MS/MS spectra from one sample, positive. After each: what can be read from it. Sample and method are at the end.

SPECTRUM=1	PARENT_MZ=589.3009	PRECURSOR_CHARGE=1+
#1 70.0651/1.000 C4H8N+
#2 116.0703/0.082 C5H10NO2+
#3 120.0805/0.120 C8H10N+
#4 169.1332/0.399 C9H17N2O+
#5 172.1116/0.054 C12H14N+
#6 197.1281/0.155 C10H17N2O2+
#7 213.1229/0.079 C10H17N2O3+
#8 246.1119/0.054 C14H16NO3+
#9 365.1849/0.242 C22H25N2O3+
#10 375.1690/0.054 C23H23N2O3+
#11 393.1798/0.308 C23H25N2O4+
#12 492.2478/0.058 C28H34N3O5+ (loss of C5H7NO)
#13 561.3054/0.156 C32H41N4O5+ (loss of CO)
#14 589.3006/0.195 precursor
Assignment: Likely formula C33H40N4O6 ([M+H]+, ion C33H41N4O6+). Estimated probability 1.00. Observed at 6.2 min.
Ranked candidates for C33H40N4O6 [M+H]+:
CC(C)C1NC(=O)C2CCCN2C(=O)C(Cc2ccccc2)NC(=O)C(Cc2ccccc2)OC(=O)C2CCCN2C1=O (in silico): 21%
not listed: 79%

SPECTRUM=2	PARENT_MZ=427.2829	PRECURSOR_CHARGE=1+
#1 81.0684/0.185
#2 95.0839/0.250
#3 107.0838/0.193
#4 109.0994/0.175
#5 121.0993/0.192
#6 135.1165/0.171 C10H15+
#7 185.1321/0.140 C14H17+
#8 213.1269/0.274 C15H17O+
#9 321.2566/0.153 C24H33+
#10 349.2516/0.847 C25H33O+ (loss of C2H6O3)
#11 350.2549/0.135
#12 367.2621/1.000 C25H35O2+ (loss of C2H4O2)
#13 368.2765/0.403
#14 427.2876/0.175 precursor
Assignment: Composition C27H39O4+; not identified further. Estimated probability 0.99. Observed at 6.4 min.

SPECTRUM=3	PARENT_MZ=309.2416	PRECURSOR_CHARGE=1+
#1 67.0542/0.672 C5H7+
#2 69.0698/0.716 C5H9+
#3 79.0540/0.471 C6H7+
#4 81.0697/1.000 C6H9+
#5 83.0854/0.472 C6H11+
#6 93.0697/0.807 C7H9+
#7 95.0852/0.702 C7H11+
#8 105.0696/0.433 C8H9+
#9 107.0853/0.562 C8H11+
#10 119.0853/0.572 C9H11+
#11 121.1009/0.521 C9H13+
#12 133.1008/0.542 C10H13+
#13 147.1165/0.441 C11H15+
#14 217.1945/0.619 C16H25+ (loss of C3H8O3)
Assignment: Composition C19H33O3+; not identified further. Estimated probability 1.00. Observed at 6.3 min.

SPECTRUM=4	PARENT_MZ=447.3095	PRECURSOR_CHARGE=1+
#1 67.0542/0.133 C5H7+
#2 85.0646/0.651 C5H9O+
#3 113.0594/0.624 C6H9O2+
#4 251.1788/0.176
#5 267.1738/0.133
#6 269.1894/1.000 C19H25O+
#7 270.1929/0.132
#8 281.2254/0.140 C21H29+
#9 299.2361/0.197 C21H31O+
#10 371.2566/0.133 C24H35O3+ (loss of C3H8O2)
#11 393.2779/0.167 C27H37O2+ (loss of 3 H2O)
#12 411.2881/0.284 C27H39O3+ (loss of 2 H2O)
#13 429.2986/0.547 C27H41O4+ (loss of H2O)
#14 447.3098/0.491 precursor
Assignment: Composition C27H43O5+; not identified further. Likely class: Steroids and steroid derivatives. Estimated probability 1.00. Observed at 6.1 min.

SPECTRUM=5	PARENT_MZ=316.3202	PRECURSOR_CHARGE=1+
#1 57.0701/0.054 C4H9+
#2 60.0445/0.015
#3 70.0650/0.033
#4 71.0854/0.039 C5H11+
#5 72.0443/0.070
#6 85.1010/0.025 C6H13+
#7 88.0755/0.109
#8 106.0860/0.251
#9 298.3096/0.010 C19H40NO+ (loss of H2O)
#10 316.3200/1.000 precursor
Assignment: Composition C19H42NO2+; not identified further. Estimated probability 1.00. Observed at 6.1 min.

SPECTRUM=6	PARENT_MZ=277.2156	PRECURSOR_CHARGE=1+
#1 67.0542/0.177 C5H7+
#2 81.0697/0.226 C6H9+
#3 93.0697/0.272 C7H9+
#4 95.0853/0.230 C7H11+
#5 107.0853/0.137 C8H11+
#6 121.0645/0.479 C8H9O+
#7 121.1009/0.160 C9H13+
#8 123.1165/0.172 C9H15+
#9 147.1165/0.174 C11H15+
#10 184.0237/0.139
#11 207.1375/0.166 C13H19O2+ (loss of C5H10)
#12 217.1946/0.209 C16H25+ (loss of C2H4O2)
#13 259.2051/0.155 C18H27O+ (loss of H2O)
#14 277.2157/1.000 precursor
Assignment: Composition C18H29O2+; not identified further. May be an in-source fragment. Estimated probability 1.00. Observed at 6.1 min.

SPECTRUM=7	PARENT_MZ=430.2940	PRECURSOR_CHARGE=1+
#1 161.1322/0.130 C12H17+
#2 163.1478/0.070 C12H19+
#3 170.1172/0.297 C9H16NO2+ from *c1c(O)c(C(C)CC)n(C)c1O
#4 182.1172/0.247 C10H16NO2+
#5 214.1069/1.000 C10H16NO4+
#6 271.2051/0.095
#7 323.3130/0.089
#8 340.2262/0.119 C22H30NO2+ (loss of C4H10O2)
#9 358.2365/0.112 C22H32NO3+ from *C1C=CC2CC(C)CC(C)C2C1C(=O)c1c(O)c(C(C)CC)n(C)c1O
#10 389.1924/0.113
#11 394.2733/0.162 C26H36NO2+ (loss of 2 H2O)
#12 412.2836/0.749 C26H38NO3+ (loss of H2O)
#13 413.2870/0.144
#14 430.2948/0.119 precursor
Assignment: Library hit: CCC(C)c1c(O)c(C(=O)C2C3C(C)CC(C)CC3C=CC2C2(C)OC2C)c(O)n1C; C26H39NO4; [M+H]+. Observed at 6.2 min.

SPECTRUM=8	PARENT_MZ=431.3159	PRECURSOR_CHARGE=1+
#1 107.0853/0.073 C8H11+
#2 121.1009/0.105 C9H13+
#3 147.1165/0.092 C11H15+
#4 157.1008/0.138 C12H13+
#5 159.1164/0.088 C12H15+
#6 170.1171/0.087
#7 214.1069/0.259
#8 253.1945/0.461 C19H25+
#9 271.2051/1.000 C19H27O+
#10 272.2083/0.126
#11 355.2616/0.094 C24H35O2+ (loss of C3H8O2)
#12 412.2837/0.168
#13 413.3033/0.363 C27H41O3+ (loss of H2O)
#14 431.3137/0.173 precursor
Assignment: Likely formula C27H42O4 ([M+H]+, ion C27H43O4+). Likely class: Steroids and steroid derivatives. Estimated probability 0.98. Observed at 6.3 min.

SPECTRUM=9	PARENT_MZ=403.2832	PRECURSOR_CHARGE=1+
#1 81.0697/0.226 C6H9+
#2 93.0697/0.168 C7H9+
#3 95.0853/0.338 C7H11+
#4 107.0853/0.207 C8H11+
#5 109.1010/0.212 C8H13+
#6 121.1009/0.195 C9H13+
#7 123.0801/0.137 C8H11O+
#8 133.1009/0.184 C10H13+
#9 135.1165/0.302 C10H15+
#10 159.1165/0.136 C12H15+
#11 161.1321/0.157 C12H17+
#12 357.2778/0.144 C24H37O2+ (loss of CH2O2)
#13 385.2729/0.162 C25H37O3+ (loss of H2O)
#14 403.2832/1.000 precursor
Assignment: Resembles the [M+H-H2O]+ spectrum of Asiatic Acid (CC1CCC2(C(=O)O)CCC3(C)C(=CCC4C5(C)CC(O)C(O)C(C)(CO)C5CCC43C)C2C1C, m/z 471.3469); the precursor differs by -C5H8. Ion formula C25H39O4+. The link is tentative. Observed at 6.3 min.

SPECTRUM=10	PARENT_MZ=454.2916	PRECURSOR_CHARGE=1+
#1 57.0701/0.152 C4H9+
#2 67.0542/0.129 C5H7+
#3 71.0854/0.135 C5H11+
#4 81.0697/0.195 C6H9+
#5 83.0853/0.071 C6H11+
#6 85.1010/0.096 C6H13+
#7 95.0853/0.227 C7H11+
#8 109.1010/0.108 C8H13+
#9 123.1165/0.071 C9H15+
#10 175.1226/0.815
#11 176.1261/0.114
#12 279.2313/0.065 C18H31O2+
#13 313.2728/1.000 C19H37O3+
#14 314.2763/0.136
Assignment: LPE 16:0, C21H44NO7P, [M+H]+; lysophosphatidylethanolamine by its class-specific fragments. Observed at 6.3 min.

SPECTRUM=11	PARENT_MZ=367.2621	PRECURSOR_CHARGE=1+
#1 81.0697/0.075 C6H9+
#2 95.0853/0.125 C7H11+
#3 107.0853/0.097 C8H11+
#4 109.1009/0.078 C8H13+
#5 119.0852/0.071 C9H11+
#6 121.1008/0.061 C9H13+
#7 135.1165/0.099 C10H15+
#8 163.1476/0.065 C12H19+
#9 185.1320/0.078 C14H17+
#10 213.1268/0.206 C15H17O+
#11 231.1373/0.070 C15H19O2+
#12 349.2515/0.390 C25H33O+ (loss of H2O)
#13 350.2548/0.067
#14 367.2618/1.000 precursor
Assignment: Composition C25H35O2+; not identified further. Likely class: Prenol lipids. Estimated probability 1.00. Observed at 6.2 min.

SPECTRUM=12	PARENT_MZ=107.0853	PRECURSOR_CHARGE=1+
#1 65.0386/0.055 C5H5+ (loss of C3H6)
#2 67.0542/0.032 C5H7+ (loss of C3H4)
#3 79.0541/0.291 C6H7+ (loss of C2H4)
#4 91.0540/0.706 C7H7+ (loss of CH4)
#5 92.0573/0.031
#6 105.0697/0.328
#7 107.0852/1.000 precursor
Assignment: Composition C8H11+; not identified further. Estimated probability 1.00. Observed at 6.1 min.

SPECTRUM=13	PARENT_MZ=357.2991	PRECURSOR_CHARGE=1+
#1 57.0701/0.391 C4H9+
#2 67.0542/0.399 C5H7+
#3 69.0698/0.606 C5H9+
#4 81.0697/0.720 C6H9+
#5 83.0853/0.665 C6H11+
#6 95.0853/0.928 C7H11+
#7 97.1010/0.528 C7H13+
#8 109.1010/0.499 C8H13+
#9 121.1009/1.000 C9H13+
#10 135.1165/0.825 C10H15+
#11 149.1321/0.405 C11H17+
#12 247.2415/0.744 C18H31+
#13 265.2520/0.736 C18H33O+ (loss of C3H8O3)
#14 339.2890/0.657 C21H39O3+ (loss of H2O)
Assignment: Composition C21H41O4+; not identified further. Likely class: Glycerolipids. Estimated probability 1.00. Observed at 6.4 min.

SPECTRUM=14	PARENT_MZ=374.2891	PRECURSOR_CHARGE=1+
#1 69.0698/0.128 C5H9+
#2 74.0235/0.228 C2H4NO2+
#3 81.0697/0.155 C6H9+
#4 83.0853/0.083 C6H11+
#5 95.0853/0.158 C7H11+
#6 107.0853/0.085 C8H11+
#7 109.1009/0.107 C8H13+
#8 121.1009/0.110 C9H13+
#9 135.1165/0.080 C10H15+
#10 250.2523/0.545 C17H32N+
#11 268.2629/0.434 C17H34NO+
#12 296.2576/0.350 C18H34NO2+ (loss of C2H6O3)
#13 314.2681/1.000 C18H36NO3+ (loss of C2H4O2)
#14 315.2711/0.117
Assignment: Likely formula C20H39NO5 ([M+H]+, ion C20H40NO5+). Likely class: Carboxylic acids and derivatives. Estimated probability 0.96. Observed at 6.4 min.
Ranked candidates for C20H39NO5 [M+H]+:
CCCCCCCCCCCCCC(CC(O)C(N)C(=O)O)OC(C)=O (in silico): 12%
not listed: 88%

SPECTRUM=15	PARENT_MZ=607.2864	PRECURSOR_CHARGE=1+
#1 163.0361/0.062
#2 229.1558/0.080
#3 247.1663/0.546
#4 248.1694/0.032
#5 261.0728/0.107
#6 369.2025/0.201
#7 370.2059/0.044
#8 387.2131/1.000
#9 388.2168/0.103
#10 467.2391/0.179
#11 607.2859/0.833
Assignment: Unassigned. Observed at 6.3 min.

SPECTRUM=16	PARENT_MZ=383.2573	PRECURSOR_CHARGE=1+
#1 93.0697/0.441 C7H9+
#2 95.0853/0.765 C7H11+
#3 107.0853/0.486 C8H11+
#4 109.1010/0.301 C8H13+
#5 119.0853/0.432 C9H11+
#6 135.0801/0.350 C9H11O+
#7 157.1008/0.355 C12H13+
#8 159.1164/0.379 C12H15+
#9 171.1164/0.384 C13H15+
#10 191.1062/0.553 C12H15O2+
#11 213.1633/0.438 C16H21+
#12 337.2516/0.283 C24H33O+ (loss of CH2O2)
#13 365.2469/0.416 C25H33O2+ (loss of H2O)
#14 383.2569/1.000 precursor
Assignment: Composition C25H35O3+; not identified further. Estimated probability 1.00. Observed at 6.3 min.

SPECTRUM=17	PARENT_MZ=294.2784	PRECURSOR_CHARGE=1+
#1 56.0497/0.083 C3H6N+
#2 67.0542/0.104 C5H7+
#3 69.0698/0.183 C5H9+
#4 81.0697/0.188 C6H9+
#5 83.0853/0.136 C6H11+
#6 86.0598/0.804 C4H8NO+
#7 95.0853/0.234 C7H11+
#8 97.1010/0.096 C7H13+
#9 105.0696/0.086 C8H9+
#10 109.1009/0.134 C8H13+
#11 133.1008/0.084 C10H13+
#12 264.2679/0.103 C18H34N+ (loss of CH2O)
#13 276.2677/0.085 C19H34N+ (loss of H2O)
#14 294.2782/1.000 precursor
Assignment: Composition C19H36NO+; not identified further. Estimated probability 0.99. Observed at 6.1 min.

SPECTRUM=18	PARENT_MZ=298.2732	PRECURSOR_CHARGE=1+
#1 67.0542/0.064 C5H7+
#2 69.0698/0.054 C5H9+
#3 71.0855/0.042 C5H11+
#4 72.0443/1.000 C3H6NO+
#5 81.0697/0.145 C6H9+
#6 83.0854/0.061 C6H11+
#7 95.0853/0.148 C7H11+
#8 97.1010/0.041 C7H13+
#9 109.1010/0.084 C8H13+
#10 123.1165/0.043 C9H15+
#11 176.0702/0.042
#12 208.0964/0.114
#13 257.0415/0.136
#14 298.2742/0.046 precursor
Assignment: Composition C18H36NO2+; not identified further. Estimated probability 1.00. Observed at 6.2 min.

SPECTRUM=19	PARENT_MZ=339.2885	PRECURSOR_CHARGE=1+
#1 55.0544/0.187 C4H7+
#2 57.0337/0.160 C3H5O+
#3 57.0701/0.172 C4H9+
#4 67.0542/0.211 C5H7+
#5 69.0698/0.427 C5H9+
#6 81.0697/0.337 C6H9+
#7 83.0853/0.369 C6H11+
#8 93.0697/0.122 C7H9+
#9 95.0853/0.375 C7H11+
#10 97.1010/0.278 C7H13+
#11 109.1010/0.203 C8H13+
#12 121.1009/0.234 C9H13+
#13 135.1165/0.194 C10H15+
#14 339.2889/1.000 precursor
Assignment: Composition C21H39O3+; not identified further. Likely class: Glycerolipids. Estimated probability 1.00. Observed at 6.4 min.

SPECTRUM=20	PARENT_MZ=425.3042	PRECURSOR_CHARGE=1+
#1 69.0698/0.101 C5H9+
#2 81.0697/0.191 C6H9+
#3 95.0854/0.131 C7H11+
#4 99.0803/0.565 C6H11O+
#5 107.0854/0.131 C8H11+
#6 109.1010/0.104 C8H13+
#7 121.1009/0.130 C9H13+
#8 171.0800/0.102 C12H11O+
#9 173.0957/0.313 C12H13O+
#10 211.1478/0.167 C16H19+
#11 269.1893/0.182 C19H25O+
#12 367.2628/0.104 C25H35O2+ (loss of C3H6O)
#13 407.2950/0.129 C28H39O2+ (loss of H2O)
#14 425.3062/1.000 precursor
Assignment: Composition C28H41O3+; not identified further. Likely class: Steroids and steroid derivatives. Estimated probability 0.99. Observed at 6.2 min.

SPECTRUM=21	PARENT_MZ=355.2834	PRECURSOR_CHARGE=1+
#1 67.0542/0.521 C5H7+
#2 69.0698/0.363 C5H9+
#3 81.0697/0.977 C6H9+
#4 83.0854/0.404 C6H11+
#5 95.0853/1.000 C7H11+
#6 97.1010/0.307 C7H13+
#7 107.0853/0.276 C8H11+
#8 109.1010/0.651 C8H13+
#9 121.1009/0.426 C9H13+
#10 123.1166/0.426 C9H15+
#11 161.1321/0.332 C12H17+
#12 245.2259/0.827 C18H29+
#13 263.2365/0.945 C18H31O+ (loss of C3H8O3)
#14 337.2729/0.594 C21H37O3+ (loss of H2O)
Assignment: Composition C21H39O4+; not identified further. Estimated probability 1.00. Observed at 6.1 min.

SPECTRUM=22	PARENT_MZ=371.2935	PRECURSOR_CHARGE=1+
#1 81.0697/0.468 C6H9+
#2 93.0697/0.288 C7H9+
#3 95.0853/0.556 C7H11+
#4 107.0853/0.450 C8H11+
#5 109.1010/0.478 C8H13+
#6 119.0853/0.495 C9H11+
#7 121.1010/0.378 C9H13+
#8 123.1166/0.318 C9H15+
#9 135.1166/0.339 C10H15+
#10 147.1165/0.280 C11H15+
#11 149.1322/0.296 C11H17+
#12 255.2102/0.318 C19H27+
#13 353.2831/0.637 C25H37O+ (loss of H2O)
#14 371.2947/1.000 precursor
Assignment: Composition C25H39O2+; not identified further. Estimated probability 1.00. Observed at 6.2 min.

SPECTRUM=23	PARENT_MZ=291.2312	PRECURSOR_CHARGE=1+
#1 81.0697/0.271 C6H9+
#2 93.0697/0.339 C7H9+
#3 105.0697/0.213 C8H9+
#4 107.0853/0.208 C8H11+
#5 119.0853/0.246 C9H11+
#6 121.1010/0.237 C9H13+
#7 133.1009/0.314 C10H13+
#8 147.1165/0.269 C11H15+
#9 161.1322/0.206 C12H17+
#10 175.1478/0.223 C13H19+
#11 217.1946/0.728 C16H25+ (loss of C3H6O2)
#12 241.1946/0.280 C18H25+ (loss of CH6O2)
#13 259.2051/0.450 C18H27O+ (loss of CH4O)
#14 291.2313/1.000 precursor
Assignment: Composition C19H31O2+; not identified further. Estimated probability 1.00. Observed at 6.1 min.

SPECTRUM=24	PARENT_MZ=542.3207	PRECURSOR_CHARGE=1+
#1 67.0543/0.054 C5H7+
#2 69.0698/0.058 C5H9+
#3 81.0698/0.088 C6H9+
#4 83.0854/0.052 C6H11+
#5 86.0963/0.340 C5H12N+
#6 95.0854/0.079 C7H11+
#7 109.1011/0.050 C8H13+
#8 146.9815/1.000 C2H5NaO4P+
#9 237.0130/0.125 C5H11NaO7P+
#10 337.2729/0.284 C21H37O3+
#11 359.2549/0.056 C21H36NaO3+
#12 483.2473/0.524 C23H41NaO7P+ (loss of C3H9N)
#13 484.2505/0.057
#14 542.3225/0.325 precursor
Assignment: Likely formula C26H50NO7P ([M+Na]+, ion C26H50NNaO7P+). Likely class: Glycerophospholipids. Estimated probability 0.96. Observed at 6.2 min.

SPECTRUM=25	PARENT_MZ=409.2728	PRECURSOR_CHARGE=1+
#1 95.0853/0.032
#2 135.1165/0.040 C10H15+
#3 185.1321/0.094 C14H17+
#4 213.1268/0.108 C15H17O+
#5 255.1737/0.040
#6 321.2566/0.267 C24H33+ (loss of C3H4O3)
#7 322.2600/0.044
#8 349.2515/1.000 C25H33O+ (loss of C2H4O2)
#9 350.2548/0.169
#10 409.2722/0.146 precursor
Assignment: Composition C27H37O3+; not identified further. Estimated probability 0.96. Observed at 6.3 min.

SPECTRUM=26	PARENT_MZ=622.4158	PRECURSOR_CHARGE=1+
#1 72.0807/0.302 C4H10N+
#2 100.0755/0.166 C5H10NO+
#3 100.1118/0.221 C6H14N+
#4 114.0547/0.258 C5H8NO2+
#5 128.0703/0.524 C6H10NO2+
#6 171.1123/0.353 C8H15N2O2+
#7 194.1172/1.000 C11H16NO2+
#8 208.1328/0.349 C12H18NO2+
#9 285.1802/0.138 C14H25N2O4+
#10 354.2375/0.150 C18H32N3O4+
#11 368.2537/0.190 C19H34N3O4+
#12 467.3215/0.938 C24H43N4O5+
#13 495.3165/0.793 C25H43N4O6+
#14 622.4154/0.560 precursor
Assignment: Likely formula C32H55N5O7 ([M+H]+, ion C32H56N5O7+). Likely class: Peptidomimetics. Estimated probability 1.00. Observed at 6.0 min.

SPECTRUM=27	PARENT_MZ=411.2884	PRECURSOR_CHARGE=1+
#1 67.0542/0.120 C5H7+
#2 85.0646/0.571 C5H9O+
#3 113.0594/0.365 C6H9O2+
#4 145.1009/0.094 C11H13+
#5 159.1164/0.100 C12H15+
#6 199.1476/0.078 C15H19+
#7 251.1788/0.126 C19H23+
#8 269.1894/1.000 C19H25O+
#9 270.1927/0.120
#10 281.2253/0.058 C21H29+
#11 297.2204/0.125 C21H29O+
#12 299.2360/0.094 C21H31O+
#13 393.2776/0.154 C27H37O2+ (loss of H2O)
#14 411.2884/0.280 precursor
Assignment: Composition C27H39O3+; not identified further. Likely class: Steroids and steroid derivatives. Estimated probability 1.00. Observed at 6.1 min.

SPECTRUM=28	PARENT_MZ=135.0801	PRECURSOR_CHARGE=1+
#1 79.0541/0.185 C6H7+ (loss of C3H4O)
#2 91.0540/0.325 C7H7+ (loss of C2H4O)
#3 93.0697/0.041 C7H9+ (loss of C2H2O)
#4 105.0697/0.202 C8H9+ (loss of CH2O)
#5 107.0489/0.085 C7H7O+ (loss of C2H4)
#6 107.0853/0.785 C8H11+ (loss of CO)
#7 108.0886/0.056
#8 109.0645/0.133 C7H9O+ (loss of C2H2)
#9 115.0539/0.103
#10 117.0696/0.137 C9H9+ (loss of H2O)
#11 119.0601/0.041
#12 135.0801/1.000 precursor
Assignment: Composition C9H11O+; not identified further. Estimated probability 1.00. Observed at 6.1 min.

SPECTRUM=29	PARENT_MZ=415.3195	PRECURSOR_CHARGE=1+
#1 69.0698/0.179
#2 107.0853/0.084 C8H11+
#3 109.1009/0.084 C8H13+
#4 119.0853/0.433 C9H11+
#5 121.1009/0.131 C9H13+
#6 125.0958/0.121
#7 147.1164/0.113 C11H15+
#8 157.1008/0.175 C12H13+
#9 159.1164/0.100 C12H15+
#10 253.1945/0.551 C19H25+
#11 254.1978/0.068
#12 271.2050/1.000 C19H27O+
#13 272.2084/0.124
#14 415.3195/0.229 precursor
Assignment: [M+H]+ of C27H42O3. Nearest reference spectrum diosgenin, CC1CCC2(OC1)OC1CC3C4CC=C5CC(O)CCC5(C)C4CCC3(C)C1C2C; the fit is partial, so an isomer is as likely. Observed at 6.1 min.

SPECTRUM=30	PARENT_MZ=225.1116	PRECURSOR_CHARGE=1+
#1 71.0490/0.703 C4H7O+
#2 113.0594/0.342 C6H9O2+
#3 123.0437/0.032
#4 139.0751/0.036
#5 155.0699/0.514 C8H11O3+ (loss of C4H6O)
#6 161.9693/0.034
#7 164.0339/0.032
#8 167.0701/0.042 C9H11O3+ (loss of C3H6O)
#9 179.1062/0.129 C11H15O2+ (loss of CH2O2)
#10 183.1012/0.066 C10H15O3+ (loss of C2H2O)
#11 184.0963/0.281
#12 207.1011/1.000 C12H15O3+ (loss of H2O)
#13 208.1049/0.066
#14 225.1113/0.860 precursor
Assignment: Likely formula C12H16O4 ([M+H]+, ion C12H17O4+). Estimated probability 0.99. Observed at 6.1 min.
Ranked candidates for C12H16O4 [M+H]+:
3-Butyryl-4-hydroxy-6-propyl-2H-pyran-2-one, CCCC(=O)c1c(O)cc(CCC)oc1=O: 5%
CCCC(=O)C1=C(O)C(C)(C)C(O)=CC1=O: 3%
Aspidinol, CCCC(=O)c1c(O)cc(OC)c(C)c1O: 3%
not listed: 89%

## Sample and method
Sample origin: Alternaria
Acquired on: Q Exactive
Sample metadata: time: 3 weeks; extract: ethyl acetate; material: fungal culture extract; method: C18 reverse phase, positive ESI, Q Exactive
Project: Chemical and Genetic Fungal Diversity
